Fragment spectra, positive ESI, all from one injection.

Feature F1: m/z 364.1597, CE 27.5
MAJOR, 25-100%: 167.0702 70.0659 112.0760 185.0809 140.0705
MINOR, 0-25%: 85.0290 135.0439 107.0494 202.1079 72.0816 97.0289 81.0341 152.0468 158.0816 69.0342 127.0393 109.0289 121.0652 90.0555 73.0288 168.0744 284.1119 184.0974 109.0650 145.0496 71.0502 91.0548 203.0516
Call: Composition C15H26NO9+; not identified further. (p = 0.99).
Peaks:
  202.1079 = C9H16NO4+ (C6H10O5 lost)
  185.0809 = C9H13O4+ (C6H13NO5 lost)
  167.0702 = C9H11O3+ (C6H15NO6 lost)
  158.0816 = C7H12NO3+
  135.0439 = C8H7O2+
  127.0393 = C6H7O3+
  121.0652 = C8H9O+
  109.0289 = C6H5O2+
  107.0494 = C7H7O+
  97.0289 = C5H5O2+
  85.0290 = C4H5O2+
  81.0341 = C5H5O+
  73.0288 = C3H5O2+
  69.0342 = C4H5O+

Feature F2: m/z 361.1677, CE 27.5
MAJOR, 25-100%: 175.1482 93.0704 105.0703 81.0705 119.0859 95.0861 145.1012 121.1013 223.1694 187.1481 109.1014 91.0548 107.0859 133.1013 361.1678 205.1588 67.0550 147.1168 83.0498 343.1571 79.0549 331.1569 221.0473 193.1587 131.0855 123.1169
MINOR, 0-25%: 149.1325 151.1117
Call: Level 4: C17H29O6S+.
Peaks:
  361.1678 = C17H29O6S+ (precursor)
  343.1571 = C17H27O5S+ (H2O lost)
  331.1569 = C16H27O5S+ (CH2O lost)
  223.1694 = C14H23O2+ (C3H6O4S lost)
  221.0473 = C8H13O5S+ (C9H16O lost)
  205.1588 = C14H21O+ (C3H8O5S lost)
  193.1587 = C13H21O+ (C4H8O5S lost)
  187.1481 = C14H19+ (C3H10O6S lost)
  175.1482 = C13H19+ (C4H10O6S lost)
  151.1117 = C10H15O+
  149.1325 = C11H17+
  147.1168 = C11H15+
  145.1012 = C11H13+
  133.1013 = C10H13+
  131.0855 = C10H11+
  123.1169 = C9H15+
  121.1013 = C9H13+
  119.0859 = C9H11+
  109.1014 = C8H13+
  107.0859 = C8H11+
  105.0703 = C8H9+
  95.0861 = C7H11+
  93.0704 = C7H9+
  91.0548 = C7H7+
  83.0498 = C5H7O+
  81.0705 = C6H9+
  79.0549 = C6H7+
  67.0550 = C5H7+

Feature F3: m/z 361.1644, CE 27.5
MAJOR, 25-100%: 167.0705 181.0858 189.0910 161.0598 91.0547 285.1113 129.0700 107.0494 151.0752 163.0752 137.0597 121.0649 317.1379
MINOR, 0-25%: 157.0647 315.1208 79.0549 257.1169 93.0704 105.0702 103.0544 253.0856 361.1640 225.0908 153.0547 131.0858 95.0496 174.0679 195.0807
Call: Composition C20H25O6+; not identified further. (p = 1.00).
Peaks:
  361.1640 = C20H25O6+ (precursor)
  317.1379 = C18H21O5+ (C2H4O lost)
  257.1169 = C16H17O3+ (C4H8O3 lost)
  225.0908 = C15H13O2+ (C5H12O4 lost)
  195.0807 = C14H11O+ (C6H14O5 lost)
  189.0910 = C12H13O2+ (C8H12O4 lost)
  181.0858 = C10H13O3+ (C10H12O3 lost)
  174.0679 = C11H10O2+•
  167.0705 = C9H11O3+ (C11H14O3 lost)
  163.0752 = C10H11O2+ (C10H14O4 lost)
  161.0598 = C10H9O2+
  157.0647 = C11H9O+
  153.0547 = C8H9O3+
  151.0752 = C9H11O2+
  137.0597 = C8H9O2+
  131.0858 = C10H11+
  129.0700 = C10H9+
  121.0649 = C8H9O+
  107.0494 = C7H7O+
  105.0702 = C8H9+
  103.0544 = C8H7+
  95.0496 = C6H7O+
  93.0704 = C7H9+
  91.0547 = C7H7+
  79.0549 = C6H7+

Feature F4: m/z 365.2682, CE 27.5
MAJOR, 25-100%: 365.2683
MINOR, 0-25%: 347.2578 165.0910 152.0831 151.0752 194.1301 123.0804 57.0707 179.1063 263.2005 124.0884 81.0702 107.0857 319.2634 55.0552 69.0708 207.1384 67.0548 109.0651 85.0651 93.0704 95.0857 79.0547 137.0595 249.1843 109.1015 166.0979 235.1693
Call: Composition C22H37O4+; not identified further. (p = 1.00).
Peaks:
  365.2683 = C22H37O4+ (precursor)
  347.2578 = C22H35O3+ (H2O lost)
  319.2634 = C21H35O2+ (CH2O2 lost)
  263.2005 = C17H27O2+ (C5H10O2 lost)
  249.1843 = C16H25O2+ (C6H12O2 lost)
  235.1693 = C15H23O2+ (C7H14O2 lost)
  207.1384 = C13H19O2+ (C9H18O2 lost)
  194.1301 = C12H18O2+•
  179.1063 = C11H15O2+ (C11H22O2 lost)
  165.0910 = C10H13O2+
  152.0831 = C9H12O2+•
  151.0752 = C9H11O2+
  137.0595 = C8H9O2+
  123.0804 = C8H11O+
  109.1015 = C8H13+
  109.0651 = C7H9O+
  107.0857 = C8H11+
  95.0857 = C7H11+
  93.0704 = C7H9+
  85.0651 = C5H9O+
  81.0702 = C6H9+
  79.0547 = C6H7+
  69.0708 = C5H9+
  67.0548 = C5H7+
  57.0707 = C4H9+
  55.0552 = C4H7+

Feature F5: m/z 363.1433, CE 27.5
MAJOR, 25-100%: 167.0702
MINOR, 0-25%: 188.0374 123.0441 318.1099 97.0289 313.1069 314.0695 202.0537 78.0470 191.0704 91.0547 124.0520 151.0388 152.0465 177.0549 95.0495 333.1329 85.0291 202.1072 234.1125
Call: C19H23O7+; most likely C19H22O7 as [M+H]+. No structure assigned. (p = 0.91).
Peaks:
  167.0702 = C9H11O3+ (C10H12O4 lost)
  123.0441 = C7H7O2+

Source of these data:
Source given for the study: Cinnamomum camphora
Mass spectrometer: Q Exactive
Title: Reference metabolome of Cinnamomum camphora, several tissues, redundant spectra removed
